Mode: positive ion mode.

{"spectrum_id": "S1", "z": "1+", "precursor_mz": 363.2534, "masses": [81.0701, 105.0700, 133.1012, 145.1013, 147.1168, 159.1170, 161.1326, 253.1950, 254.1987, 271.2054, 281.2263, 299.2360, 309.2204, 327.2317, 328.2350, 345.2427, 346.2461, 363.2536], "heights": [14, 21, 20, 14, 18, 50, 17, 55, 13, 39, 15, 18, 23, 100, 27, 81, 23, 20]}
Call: Ion formula C22H35O4+; adduct and structure open. Class: Steroids and steroid derivatives. (p = 1.00). tR 244 s.
Fragment ions: 363.2536 C22H35O4+ precursor; 345.2427 C22H33O3+ (H2O lost); 327.2317 C22H31O2+ (2 H2O lost); 309.2204 C22H29O+ (3 H2O lost); 299.2360 C21H31O+ (CH2O2 + H2O lost); 281.2263 C21H29+ (CH6O4 lost); 271.2054 C19H27O+ (C3H8O3 lost); 253.1950 C19H25+; 161.1326 C12H17+; 159.1170 C12H15+; 147.1168 C11H15+; 145.1013 C11H13+; 133.1012 C10H13+; 105.0700 C8H9+; 81.0701 C6H9+

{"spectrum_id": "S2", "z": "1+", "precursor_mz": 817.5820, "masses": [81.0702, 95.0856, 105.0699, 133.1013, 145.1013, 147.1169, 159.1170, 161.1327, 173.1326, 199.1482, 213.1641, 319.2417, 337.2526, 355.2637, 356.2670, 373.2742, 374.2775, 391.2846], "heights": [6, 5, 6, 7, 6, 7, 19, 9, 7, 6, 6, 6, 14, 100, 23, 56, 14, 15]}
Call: Ion formula C48H81O10+; adduct and structure open. Class: Steroids and steroid derivatives. (p = 1.00). tR 244 s.
Fragment ions: 391.2846 C24H39O4+; 373.2742 C24H37O3+; 355.2637 C24H35O2+; 337.2526 C24H33O+; 319.2417 C24H31+; 213.1641 C16H21+; 199.1482 C15H19+; 173.1326 C13H17+; 161.1327 C12H17+; 159.1170 C12H15+; 147.1169 C11H15+; 145.1013 C11H13+; 133.1013 C10H13+; 105.0699 C8H9+; 95.0856 C7H11+; 81.0702 C6H9+
Ranked candidates for C24H40O5 [2M+H]+: Muricholic acid, CC(CCC(=O)O)C1CCC2C3C(O)C(O)C4CC(O)CCC4(C)C3CCC12C (0.30); none of these (0.70)

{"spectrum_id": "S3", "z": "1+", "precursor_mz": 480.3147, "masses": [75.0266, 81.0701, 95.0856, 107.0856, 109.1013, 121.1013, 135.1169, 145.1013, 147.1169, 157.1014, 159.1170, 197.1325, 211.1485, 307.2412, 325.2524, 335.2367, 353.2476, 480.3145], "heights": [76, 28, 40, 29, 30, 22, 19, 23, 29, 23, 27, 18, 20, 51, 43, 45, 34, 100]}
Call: Likely formula C27H45NO4S ([M+H]+, ion C27H46NO4S+). Class: Steroids and steroid derivatives. (p = 0.96). tR 245 s.
Fragment ions: 480.3145 C27H46NO4S+ precursor; 353.2476 C24H33O2+; 335.2367 C24H31O+; 325.2524 C23H33O+; 211.1485 C16H19+; 197.1325 C15H17+; 159.1170 C12H15+; 157.1014 C12H13+; 147.1169 C11H15+; 145.1013 C11H13+; 135.1169 C10H15+; 109.1013 C8H13+; 107.0856 C8H11+; 95.0856 C7H11+; 81.0701 C6H9+; 75.0266 C3H7S+
Ranked candidates for C27H45NO4S [M+H]+: CSCCNC(=O)C=CC(C)C1CCC2C3C(O)C(O)C4CC(O)CCC4(C)C3CCC12C (in silico) (0.11); CSCCNC(=O)CC=C(C)C1CCC2C3C(O)CC4CC(O)CCC4(C)C3CC(O)C12C (in silico) (0.04); none of these (0.85)

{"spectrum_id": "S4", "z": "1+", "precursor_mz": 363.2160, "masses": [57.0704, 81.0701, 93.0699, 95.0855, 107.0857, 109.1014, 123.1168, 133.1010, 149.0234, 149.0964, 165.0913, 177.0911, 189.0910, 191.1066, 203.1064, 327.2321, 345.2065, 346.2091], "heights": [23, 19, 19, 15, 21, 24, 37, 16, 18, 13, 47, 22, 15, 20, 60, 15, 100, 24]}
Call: Likely formula C21H30O5 ([M+H]+, ion C21H31O5+). (p = 0.80). tR 246 s.
Fragment ions: 345.2065 C21H29O4+ (H2O lost); 203.1064 C13H15O2+; 191.1066 C12H15O2+; 189.0910 C12H13O2+; 177.0911 C11H13O2+; 165.0913 C10H13O2+; 149.0964 C10H13O+; 149.0234 C8H5O3+; 133.1010 C10H13+; 123.1168 C9H15+; 109.1014 C8H13+; 107.0857 C8H11+; 95.0855 C7H11+; 93.0699 C7H9+; 81.0701 C6H9+; 57.0704 C4H9+

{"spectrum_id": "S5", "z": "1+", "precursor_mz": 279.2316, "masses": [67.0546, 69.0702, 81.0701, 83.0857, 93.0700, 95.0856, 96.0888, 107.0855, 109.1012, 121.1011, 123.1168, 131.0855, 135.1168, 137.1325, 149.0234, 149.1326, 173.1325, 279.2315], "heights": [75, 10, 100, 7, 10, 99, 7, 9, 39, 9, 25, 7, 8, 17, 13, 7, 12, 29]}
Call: Ion formula C18H31O2+; adduct and structure open. Class: Fatty Acyls. (p = 1.00). tR 249 s.
Fragment ions: 279.2315 C18H31O2+ precursor; 149.1326 C11H17+; 137.1325 C10H17+; 135.1168 C10H15+; 131.0855 C10H11+; 123.1168 C9H15+; 109.1012 C8H13+; 107.0855 C8H11+; 95.0856 C7H11+; 93.0700 C7H9+; 83.0857 C6H11+; 81.0701 C6H9+; 69.0702 C5H9+; 67.0546 C5H7+

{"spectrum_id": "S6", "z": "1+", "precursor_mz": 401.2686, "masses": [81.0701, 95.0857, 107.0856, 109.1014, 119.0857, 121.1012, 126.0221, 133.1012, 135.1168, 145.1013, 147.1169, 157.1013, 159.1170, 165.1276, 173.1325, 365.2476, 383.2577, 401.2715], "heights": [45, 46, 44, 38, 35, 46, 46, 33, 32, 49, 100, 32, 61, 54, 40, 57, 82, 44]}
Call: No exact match. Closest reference: Muricholic acid, CC(CCC(=O)O)C1CCC2C3C(O)C(O)C4CC(O)CCC4(C)C3CCC12C ([M+H-2H2O]+ 373.2737), shifted by +27.9949 (+CO). That gives C25H37O4+. Treat the relationship as a lead only. tR 249 s.
Fragment ions: 401.2715 C25H37O4+ precursor; 383.2577 C25H35O3+ (H2O lost); 365.2476 C25H33O2+ (2 H2O lost); 173.1325 C13H17+; 159.1170 C12H15+; 157.1013 C12H13+; 147.1169 C11H15+; 145.1013 C11H13+; 135.1168 C10H15+; 133.1012 C10H13+; 119.0857 C9H11+; 109.1014 C8H13+; 107.0856 C8H11+; 95.0857 C7H11+; 81.0701 C6H9+

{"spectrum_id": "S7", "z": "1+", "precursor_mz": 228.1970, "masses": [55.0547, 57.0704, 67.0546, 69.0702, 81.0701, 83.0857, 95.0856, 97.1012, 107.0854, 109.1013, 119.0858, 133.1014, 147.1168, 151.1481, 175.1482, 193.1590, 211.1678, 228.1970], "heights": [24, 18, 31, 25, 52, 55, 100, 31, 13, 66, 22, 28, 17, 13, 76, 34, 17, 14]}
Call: Ion formula C13H26NO2+; adduct and structure open. (p = 1.00). tR 249 s.
Fragment ions: 228.1970 C13H26NO2+ precursor; 193.1590 C13H21O+ (H2O + NH3 lost); 175.1482 C13H19+ (2 H2O + NH3 lost); 151.1481 C11H19+ (C2H7NO2 lost); 147.1168 C11H15+ (C2H11NO2 lost); 133.1014 C10H13+ (C3H13NO2 lost); 119.0858 C9H11+; 109.1013 C8H13+; 107.0854 C8H11+; 97.1012 C7H13+; 95.0856 C7H11+; 83.0857 C6H11+; 81.0701 C6H9+; 69.0702 C5H9+; 67.0546 C5H7+; 57.0704 C4H9+; 55.0547 C4H7+

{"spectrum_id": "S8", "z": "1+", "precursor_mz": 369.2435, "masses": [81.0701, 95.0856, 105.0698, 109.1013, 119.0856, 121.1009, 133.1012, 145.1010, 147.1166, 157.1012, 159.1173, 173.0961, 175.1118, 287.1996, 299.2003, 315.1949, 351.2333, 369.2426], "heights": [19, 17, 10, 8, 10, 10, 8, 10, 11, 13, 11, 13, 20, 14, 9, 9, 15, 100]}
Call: Best ion formula, uncertain: C24H33O3+. (p = 0.79). tR 249 s.
Fragment ions: 369.2426 C24H33O3+ precursor; 351.2333 C24H31O2+ (H2O lost); 315.1949 C20H27O3+ (C4H6 lost); 299.2003 C20H27O2+ (C4H6O lost); 287.1996 C19H27O2+ (C5H6O lost); 175.1118 C12H15O+; 173.0961 C12H13O+; 159.1173 C12H15+; 157.1012 C12H13+; 147.1166 C11H15+; 145.1010 C11H13+; 133.1012 C10H13+; 119.0856 C9H11+; 109.1013 C8H13+; 105.0698 C8H9+; 95.0856 C7H11+; 81.0701 C6H9+

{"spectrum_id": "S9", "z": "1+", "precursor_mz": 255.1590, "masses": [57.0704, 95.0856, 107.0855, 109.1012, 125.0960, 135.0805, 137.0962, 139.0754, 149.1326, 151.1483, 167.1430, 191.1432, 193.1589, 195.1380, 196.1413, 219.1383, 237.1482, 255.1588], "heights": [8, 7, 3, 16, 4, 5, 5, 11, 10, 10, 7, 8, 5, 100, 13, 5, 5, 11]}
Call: Ion formula C14H23O4+; adduct and structure open. (p = 0.99). tR 251 s.
Fragment ions: 255.1588 C14H23O4+ precursor; 237.1482 C14H21O3+ (H2O lost); 219.1383 C14H19O2+ (2 H2O lost); 195.1380 C12H19O2+ (C2H4O2 lost); 193.1589 C13H21O+ (CH2O3 lost); 191.1432 C13H19O+ (CH2O2 + H2O lost); 167.1430 C11H19O+ (C3H4O3 lost); 151.1483 C11H19+; 149.1326 C11H17+; 139.0754 C8H11O2+; 137.0962 C9H13O+; 135.0805 C9H11O+; 125.0960 C8H13O+; 109.1012 C8H13+; 95.0856 C7H11+; 57.0704 C4H9+

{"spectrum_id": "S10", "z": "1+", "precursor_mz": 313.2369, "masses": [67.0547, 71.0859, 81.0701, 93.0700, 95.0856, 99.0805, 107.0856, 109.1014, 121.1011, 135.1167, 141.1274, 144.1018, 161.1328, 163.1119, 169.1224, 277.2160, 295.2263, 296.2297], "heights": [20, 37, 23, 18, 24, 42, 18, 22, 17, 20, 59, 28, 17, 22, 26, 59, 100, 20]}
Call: Ion formula C18H33O4+; adduct and structure open. (p = 1.00). tR 252 s.
Fragment ions: 295.2263 C18H31O3+ (H2O lost); 277.2160 C18H29O2+ (2 H2O lost); 169.1224 C10H17O2+; 163.1119 C11H15O+; 161.1328 C12H17+; 141.1274 C9H17O+; 135.1167 C10H15+; 109.1014 C8H13+; 107.0856 C8H11+; 99.0805 C6H11O+; 95.0856 C7H11+; 93.0700 C7H9+; 81.0701 C6H9+; 71.0859 C5H11+; 67.0547 C5H7+

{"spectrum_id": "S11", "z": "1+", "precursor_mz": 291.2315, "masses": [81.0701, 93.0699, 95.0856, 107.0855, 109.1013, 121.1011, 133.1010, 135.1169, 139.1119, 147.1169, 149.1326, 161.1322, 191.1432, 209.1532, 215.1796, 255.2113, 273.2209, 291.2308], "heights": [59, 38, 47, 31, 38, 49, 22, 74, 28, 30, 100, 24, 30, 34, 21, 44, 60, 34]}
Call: Ion formula C19H31O2+; adduct and structure open. (p = 1.00). tR 255 s.
Fragment ions: 291.2308 C19H31O2+ precursor; 273.2209 C19H29O+ (H2O lost); 255.2113 C19H27+ (2 H2O lost); 215.1796 C16H23+ (C3H8O2 lost); 209.1532 C13H21O2+ (C6H10 lost); 191.1432 C13H19O+; 161.1322 C12H17+; 149.1326 C11H17+; 147.1169 C11H15+; 139.1119 C9H15O+; 135.1169 C10H15+; 133.1010 C10H13+; 109.1013 C8H13+; 107.0855 C8H11+; 95.0856 C7H11+; 93.0699 C7H9+; 81.0701 C6H9+

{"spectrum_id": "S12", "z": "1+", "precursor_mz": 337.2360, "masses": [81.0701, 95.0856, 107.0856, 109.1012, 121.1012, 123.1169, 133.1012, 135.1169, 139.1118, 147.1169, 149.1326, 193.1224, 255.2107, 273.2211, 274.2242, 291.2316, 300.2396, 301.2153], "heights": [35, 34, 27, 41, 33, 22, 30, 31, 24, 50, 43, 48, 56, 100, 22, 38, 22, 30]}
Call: Likely formula C20H32O4 ([M+H]+, ion C20H33O4+). (p = 0.87). tR 256 s.
Fragment ions: 301.2153 C20H29O2+ (2 H2O lost); 291.2316 C19H31O2+ (CH2O2 lost); 273.2211 C19H29O+ (CH2O2 + H2O lost); 255.2107 C19H27+ (CH6O4 lost); 193.1224 C12H17O2+; 149.1326 C11H17+; 147.1169 C11H15+; 139.1118 C9H15O+; 135.1169 C10H15+; 133.1012 C10H13+; 123.1169 C9H15+; 109.1012 C8H13+; 107.0856 C8H11+; 95.0856 C7H11+; 81.0701 C6H9+

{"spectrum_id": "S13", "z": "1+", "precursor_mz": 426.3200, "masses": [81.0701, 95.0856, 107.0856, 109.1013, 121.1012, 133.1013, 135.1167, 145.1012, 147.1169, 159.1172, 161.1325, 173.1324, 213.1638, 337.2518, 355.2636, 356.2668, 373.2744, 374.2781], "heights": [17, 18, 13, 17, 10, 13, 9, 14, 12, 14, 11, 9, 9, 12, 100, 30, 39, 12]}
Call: [M+NH4]+ of C24H40O5. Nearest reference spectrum cholic acid, CC(CCC(=O)O)C1CCC2C3C(O)CC4CC(O)CCC4(C)C3CC(O)C12C; the fit is partial, so an isomer is as likely. tR 256 s.
Fragment ions: 373.2744 C24H37O3+ (2 H2O + NH3 lost); 355.2636 C24H35O2+ (H9NO3 lost); 337.2518 C24H33O+ (H11NO4 lost); 213.1638 C16H21+; 173.1324 C13H17+; 161.1325 C12H17+; 159.1172 C12H15+; 147.1169 C11H15+; 145.1012 C11H13+; 135.1167 C10H15+; 133.1013 C10H13+; 109.1013 C8H13+; 107.0856 C8H11+; 95.0856 C7H11+; 81.0701 C6H9+

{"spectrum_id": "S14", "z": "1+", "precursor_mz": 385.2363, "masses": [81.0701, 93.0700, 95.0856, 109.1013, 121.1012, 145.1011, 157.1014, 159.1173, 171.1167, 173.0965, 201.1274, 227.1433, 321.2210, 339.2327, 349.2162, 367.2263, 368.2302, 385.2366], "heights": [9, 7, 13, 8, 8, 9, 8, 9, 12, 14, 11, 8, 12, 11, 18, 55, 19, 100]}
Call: Ion formula C24H33O4+; adduct and structure open. Class: Steroids and steroid derivatives. (p = 0.98). tR 257 s.
Fragment ions: 385.2366 C24H33O4+ precursor; 367.2263 C24H31O3+ (H2O lost); 349.2162 C24H29O2+ (2 H2O lost); 339.2327 C23H31O2+ (CH2O2 lost); 321.2210 C23H29O+ (CH2O2 + H2O lost); 227.1433 C16H19O+; 201.1274 C14H17O+; 173.0965 C12H13O+; 171.1167 C13H15+; 159.1173 C12H15+; 157.1014 C12H13+; 145.1011 C11H13+; 109.1013 C8H13+; 95.0856 C7H11+; 93.0700 C7H9+; 81.0701 C6H9+

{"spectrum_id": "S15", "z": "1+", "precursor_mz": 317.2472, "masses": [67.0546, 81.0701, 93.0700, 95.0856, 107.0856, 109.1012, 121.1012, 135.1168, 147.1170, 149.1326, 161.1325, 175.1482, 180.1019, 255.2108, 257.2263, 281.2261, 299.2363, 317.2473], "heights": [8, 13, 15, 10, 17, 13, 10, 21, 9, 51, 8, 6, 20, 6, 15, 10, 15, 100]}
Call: Ion formula C21H33O2+; adduct and structure open. (p = 0.99). tR 258 s.
Fragment ions: 317.2473 C21H33O2+ precursor; 299.2363 C21H31O+ (H2O lost); 281.2261 C21H29+ (2 H2O lost); 257.2263 C19H29+ (C2H4O2 lost); 255.2108 C19H27+ (C2H6O2 lost); 175.1482 C13H19+; 161.1325 C12H17+; 149.1326 C11H17+; 147.1170 C11H15+; 135.1168 C10H15+; 109.1012 C8H13+; 107.0856 C8H11+; 95.0856 C7H11+; 93.0700 C7H9+; 81.0701 C6H9+; 67.0546 C5H7+

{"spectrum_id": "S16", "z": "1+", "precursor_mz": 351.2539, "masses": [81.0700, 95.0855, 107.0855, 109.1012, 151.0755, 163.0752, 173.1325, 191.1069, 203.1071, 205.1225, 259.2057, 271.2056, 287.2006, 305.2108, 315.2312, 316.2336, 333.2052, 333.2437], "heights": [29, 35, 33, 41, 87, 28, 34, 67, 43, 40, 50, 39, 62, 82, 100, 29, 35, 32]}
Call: Ion formula C21H35O4+; adduct and structure open. (p = 1.00). tR 259 s.
Fragment ions: 333.2437 C21H33O3+ (H2O lost); 315.2312 C21H31O2+ (2 H2O lost); 305.2108 C19H29O3+ (C2H6O lost); 287.2006 C19H27O2+ (C2H8O2 lost); 271.2056 C19H27O+ (C2H8O3 lost); 259.2057 C18H27O+ (C3H8O3 lost); 205.1225 C13H17O2+; 191.1069 C12H15O2+; 173.1325 C13H17+; 163.0752 C10H11O2+; 151.0755 C9H11O2+; 109.1012 C8H13+; 107.0855 C8H11+; 95.0855 C7H11+; 81.0700 C6H9+

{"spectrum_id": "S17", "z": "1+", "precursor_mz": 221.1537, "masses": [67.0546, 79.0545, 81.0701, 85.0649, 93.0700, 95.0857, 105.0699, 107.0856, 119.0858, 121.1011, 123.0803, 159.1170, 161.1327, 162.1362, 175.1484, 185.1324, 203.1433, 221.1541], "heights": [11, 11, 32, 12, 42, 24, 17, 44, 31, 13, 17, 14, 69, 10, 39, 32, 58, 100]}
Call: Ion formula C14H21O2+; adduct and structure open. (p = 1.00). tR 260 s.
Fragment ions: 221.1541 C14H21O2+ precursor; 203.1433 C14H19O+ (H2O lost); 185.1324 C14H17+ (2 H2O lost); 175.1484 C13H19+ (CH2O2 lost); 161.1327 C12H17+ (C2H4O2 lost); 159.1170 C12H15+ (C2H6O2 lost); 123.0803 C8H11O+ (C6H10O lost); 119.0858 C9H11+; 107.0856 C8H11+; 105.0699 C8H9+; 95.0857 C7H11+; 93.0700 C7H9+; 85.0649 C5H9O+; 81.0701 C6H9+; 79.0545 C6H7+; 67.0546 C5H7+

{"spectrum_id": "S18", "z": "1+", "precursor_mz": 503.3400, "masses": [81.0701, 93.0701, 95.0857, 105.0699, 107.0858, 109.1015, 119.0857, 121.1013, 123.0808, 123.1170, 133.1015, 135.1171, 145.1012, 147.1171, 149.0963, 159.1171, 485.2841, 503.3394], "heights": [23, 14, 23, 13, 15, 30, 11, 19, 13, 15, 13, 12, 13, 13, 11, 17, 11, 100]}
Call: Ion formula C30H47O6+; adduct and structure open. (p = 0.99). tR 260 s.
Fragment ions: 503.3394 C30H47O6+ precursor; 159.1171 C12H15+; 149.0963 C10H13O+; 147.1171 C11H15+; 145.1012 C11H13+; 135.1171 C10H15+; 133.1015 C10H13+; 123.1170 C9H15+; 123.0808 C8H11O+; 119.0857 C9H11+; 109.1015 C8H13+; 107.0858 C8H11+; 105.0699 C8H9+; 95.0857 C7H11+; 93.0701 C7H9+; 81.0701 C6H9+

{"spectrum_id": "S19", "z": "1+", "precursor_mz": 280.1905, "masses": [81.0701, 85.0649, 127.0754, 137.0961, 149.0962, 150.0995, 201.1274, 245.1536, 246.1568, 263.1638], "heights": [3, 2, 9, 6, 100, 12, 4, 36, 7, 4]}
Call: Ion formula C16H26NO3+; adduct and structure open. (p = 1.00). tR 260 s.
Fragment ions: 263.1638 C16H23O3+ (NH3 lost); 245.1536 C16H21O2+ (H2O + NH3 lost); 149.0962 C10H13O+; 137.0961 C9H13O+; 127.0754 C7H11O2+

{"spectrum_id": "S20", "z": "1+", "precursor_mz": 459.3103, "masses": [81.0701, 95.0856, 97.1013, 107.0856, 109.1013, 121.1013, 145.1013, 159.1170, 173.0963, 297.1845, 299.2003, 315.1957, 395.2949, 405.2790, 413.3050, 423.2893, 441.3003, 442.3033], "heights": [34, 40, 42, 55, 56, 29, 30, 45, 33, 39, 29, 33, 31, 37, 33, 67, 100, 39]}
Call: Ion formula C28H43O5+; adduct and structure open. (p = 0.98). tR 260 s.
Fragment ions: 441.3003 C28H41O4+ (H2O lost); 423.2893 C28H39O3+ (2 H2O lost); 413.3050 C27H41O3+ (CH2O2 lost); 405.2790 C28H37O2+ (3 H2O lost); 395.2949 C27H39O2+ (CH2O2 + H2O lost); 315.1957 C20H27O3+; 299.2003 C20H27O2+; 297.1845 C20H25O2+; 173.0963 C12H13O+; 159.1170 C12H15+; 145.1013 C11H13+; 109.1013 C8H13+; 107.0856 C8H11+; 97.1013 C7H13+; 95.0856 C7H11+; 81.0701 C6H9+

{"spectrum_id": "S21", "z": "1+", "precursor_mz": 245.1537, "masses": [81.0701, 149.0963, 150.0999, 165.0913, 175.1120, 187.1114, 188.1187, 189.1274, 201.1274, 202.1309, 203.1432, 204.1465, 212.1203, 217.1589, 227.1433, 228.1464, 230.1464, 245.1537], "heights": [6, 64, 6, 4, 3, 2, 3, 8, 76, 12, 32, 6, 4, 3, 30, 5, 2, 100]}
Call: Ion formula C16H21O2+; adduct and structure open. Class: Benzopyrans. (p = 1.00). tR 261 s.
Fragment ions: 245.1537 C16H21O2+ precursor; 227.1433 C16H19O+ (H2O lost); 217.1589 C15H21O+ (CO lost); 203.1432 C14H19O+ (C2H2O lost); 201.1274 C14H17O+ (C2H4O lost); 189.1274 C13H17O+ (C3H4O lost); 175.1120 C12H15O+ (C4H6O lost); 165.0913 C10H13O2+ (C6H8 lost); 149.0963 C10H13O+ (C6H8O lost); 81.0701 C6H9+

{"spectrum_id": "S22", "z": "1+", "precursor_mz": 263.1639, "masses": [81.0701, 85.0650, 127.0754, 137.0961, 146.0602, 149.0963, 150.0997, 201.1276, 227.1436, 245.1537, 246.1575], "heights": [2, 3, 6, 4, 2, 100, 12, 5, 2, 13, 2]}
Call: Ion formula C16H23O3+; adduct and structure open. (p = 1.00). tR 261 s.
Fragment ions: 245.1537 C16H21O2+ (H2O lost); 201.1276 C14H17O+ (C2H6O2 lost); 149.0963 C10H13O+; 127.0754 C7H11O2+

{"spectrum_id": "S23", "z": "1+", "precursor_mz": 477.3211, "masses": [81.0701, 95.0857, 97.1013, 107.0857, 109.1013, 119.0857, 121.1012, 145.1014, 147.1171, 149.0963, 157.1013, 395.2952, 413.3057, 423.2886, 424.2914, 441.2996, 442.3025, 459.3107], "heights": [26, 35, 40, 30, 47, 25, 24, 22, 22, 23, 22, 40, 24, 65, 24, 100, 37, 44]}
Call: Ion formula C28H45O6+; adduct and structure open. (p = 0.99). tR 262 s.
Fragment ions: 459.3107 C28H43O5+ (H2O lost); 441.2996 C28H41O4+ (2 H2O lost); 423.2886 C28H39O3+ (3 H2O lost); 413.3057 C27H41O3+ (CH2O2 + H2O lost); 395.2952 C27H39O2+ (CH6O4 lost); 157.1013 C12H13+; 149.0963 C10H13O+; 147.1171 C11H15+; 145.1014 C11H13+; 119.0857 C9H11+; 109.1013 C8H13+; 107.0857 C8H11+; 97.1013 C7H13+; 95.0857 C7H11+; 81.0701 C6H9+

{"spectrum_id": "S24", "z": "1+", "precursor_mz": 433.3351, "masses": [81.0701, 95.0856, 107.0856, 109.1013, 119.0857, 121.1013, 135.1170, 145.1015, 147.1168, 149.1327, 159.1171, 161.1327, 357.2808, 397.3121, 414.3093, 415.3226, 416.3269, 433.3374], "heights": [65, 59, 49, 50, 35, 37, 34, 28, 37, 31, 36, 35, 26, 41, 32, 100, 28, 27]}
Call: Ion formula C27H45O4+; adduct and structure open. (p = 1.00). tR 263 s.
Fragment ions: 415.3226 C27H43O3+ (H2O lost); 397.3121 C27H41O2+ (2 H2O lost); 357.2808 C24H37O2+ (C3H8O2 lost); 161.1327 C12H17+; 159.1171 C12H15+; 149.1327 C11H17+; 147.1168 C11H15+; 145.1015 C11H13+; 135.1170 C10H15+; 119.0857 C9H11+; 109.1013 C8H13+; 107.0856 C8H11+; 95.0856 C7H11+; 81.0701 C6H9+

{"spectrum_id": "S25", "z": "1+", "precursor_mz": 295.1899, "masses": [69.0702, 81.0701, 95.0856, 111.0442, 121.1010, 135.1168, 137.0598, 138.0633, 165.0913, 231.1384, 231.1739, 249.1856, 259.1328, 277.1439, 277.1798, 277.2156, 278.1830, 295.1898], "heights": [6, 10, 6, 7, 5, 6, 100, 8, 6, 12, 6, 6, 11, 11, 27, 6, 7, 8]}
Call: Ion formula C17H27O4+; adduct and structure open. (p = 0.99). tR 263 s.
Fragment ions: 295.1898 C17H27O4+ precursor; 277.1798 C17H25O3+ (H2O lost); 249.1856 C16H25O2+ (CH2O2 lost); 231.1739 C16H23O+ (CH2O2 + H2O lost); 231.1384 C15H19O2+ (C2H8O2 lost); 165.0913 C10H13O2+; 137.0598 C8H9O2+; 135.1168 C10H15+; 111.0442 C6H7O2+; 95.0856 C7H11+; 81.0701 C6H9+; 69.0702 C5H9+

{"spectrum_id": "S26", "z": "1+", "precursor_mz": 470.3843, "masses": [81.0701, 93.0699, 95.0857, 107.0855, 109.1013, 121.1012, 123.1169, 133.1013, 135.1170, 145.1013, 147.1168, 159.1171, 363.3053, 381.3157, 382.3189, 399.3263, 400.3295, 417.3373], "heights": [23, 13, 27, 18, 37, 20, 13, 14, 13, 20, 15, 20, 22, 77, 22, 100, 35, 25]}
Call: Likely formula C27H48O5 ([M+NH4]+, ion C27H52NO5+). (p = 0.98). tR 265 s.
Fragment ions: 417.3373 C27H45O3+ (2 H2O + NH3 lost); 399.3263 C27H43O2+ (H9NO3 lost); 381.3157 C27H41O+ (H11NO4 lost); 159.1171 C12H15+; 147.1168 C11H15+; 145.1013 C11H13+; 135.1170 C10H15+; 133.1013 C10H13+; 123.1169 C9H15+; 109.1013 C8H13+; 107.0855 C8H11+; 95.0857 C7H11+; 93.0699 C7H9+; 81.0701 C6H9+
Ranked candidates for C27H48O5 [M+NH4]+: 5beta-Bufol, CC(CCCC(C)(O)CO)C1CCC2C3C(O)CC4CC(O)CCC4(C)C3CC(O)C12C (0.14); 5b-Cholestane-3a,7a,12a,24,25-pentol, CC(CCC(O)C(C)(C)O)C1CCC2C3C(O)CC4CC(O)CCC4(C)C3CC(O)C12C (0.08); 5b-Cholestane-3a,7a,12a,23R,25-pentol, CC(CC(O)CC(C)(C)O)C1CCC2C3C(O)CC4CC(O)CCC4(C)C3CC(O)C12C (0.05); 5beta-cholestane-3alpha,7alpha,12alpha,24,26-pentol, CC(CO)C(O)CCC(C)C1CCC2C3C(O)CC4CC(O)CCC4(C)C3CC(O)C12C (0.04); none of these (0.69)

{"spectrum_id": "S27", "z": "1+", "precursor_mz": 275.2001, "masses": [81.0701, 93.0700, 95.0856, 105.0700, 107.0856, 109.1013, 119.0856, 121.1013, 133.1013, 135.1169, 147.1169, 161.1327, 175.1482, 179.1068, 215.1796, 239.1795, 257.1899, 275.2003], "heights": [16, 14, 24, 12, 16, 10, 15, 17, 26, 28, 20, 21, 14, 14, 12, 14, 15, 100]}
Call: Ion formula C18H27O2+; adduct and structure open. (p = 1.00). tR 267 s.
Fragment ions: 275.2003 C18H27O2+ precursor; 257.1899 C18H25O+ (H2O lost); 239.1795 C18H23+ (2 H2O lost); 215.1796 C16H23+ (C2H4O2 lost); 179.1068 C11H15O2+ (C7H12 lost); 175.1482 C13H19+; 161.1327 C12H17+; 147.1169 C11H15+; 135.1169 C10H15+; 133.1013 C10H13+; 119.0856 C9H11+; 109.1013 C8H13+; 107.0856 C8H11+; 105.0700 C8H9+; 95.0856 C7H11+; 93.0700 C7H9+; 81.0701 C6H9+

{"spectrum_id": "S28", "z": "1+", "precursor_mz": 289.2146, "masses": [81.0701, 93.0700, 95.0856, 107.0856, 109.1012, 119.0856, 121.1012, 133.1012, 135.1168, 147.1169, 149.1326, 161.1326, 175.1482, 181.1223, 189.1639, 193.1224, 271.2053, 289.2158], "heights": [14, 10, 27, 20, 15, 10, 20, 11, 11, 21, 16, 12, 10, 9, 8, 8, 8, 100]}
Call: Ion formula C19H29O2+; adduct and structure open. (p = 1.00). tR 267 s.
Fragment ions: 289.2158 C19H29O2+ precursor; 271.2053 C19H27O+ (H2O lost); 193.1224 C12H17O2+ (C7H12 lost); 189.1639 C14H21+; 181.1223 C11H17O2+; 175.1482 C13H19+; 161.1326 C12H17+; 149.1326 C11H17+; 147.1169 C11H15+; 135.1168 C10H15+; 133.1012 C10H13+; 119.0856 C9H11+; 109.1012 C8H13+; 107.0856 C8H11+; 95.0856 C7H11+; 93.0700 C7H9+; 81.0701 C6H9+

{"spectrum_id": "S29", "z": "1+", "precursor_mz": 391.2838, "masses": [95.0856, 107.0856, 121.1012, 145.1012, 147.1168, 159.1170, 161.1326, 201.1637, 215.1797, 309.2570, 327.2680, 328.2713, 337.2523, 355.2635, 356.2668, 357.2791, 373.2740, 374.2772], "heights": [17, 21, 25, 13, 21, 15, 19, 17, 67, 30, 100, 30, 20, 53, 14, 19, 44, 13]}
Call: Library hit: 12-Ketolithocholic acid; C24H38O4; [M+H]+; CC(CCC(=O)O)C1CCC2C3CCC4CC(O)CCC4(C)C3CC(=O)C12C. tR 268 s.
Fragment ions: 373.2740 C24H37O3+ (H2O lost); 355.2635 C24H35O2+ (2 H2O lost); 337.2523 C24H33O+ (3 H2O lost); 327.2680 C23H35O+ (CH2O2 + H2O lost); 309.2570 C23H33+ (CH6O4 lost); 215.1797 C16H23+; 201.1637 C15H21+; 161.1326 C12H17+; 159.1170 C12H15+; 147.1168 C11H15+; 145.1012 C11H13+; 107.0856 C8H11+; 95.0856 C7H11+

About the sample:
Organism: Rattus norvegicus
Mass spectrometer: Q Exactive
Material: feces
Project: ONR RatStudy
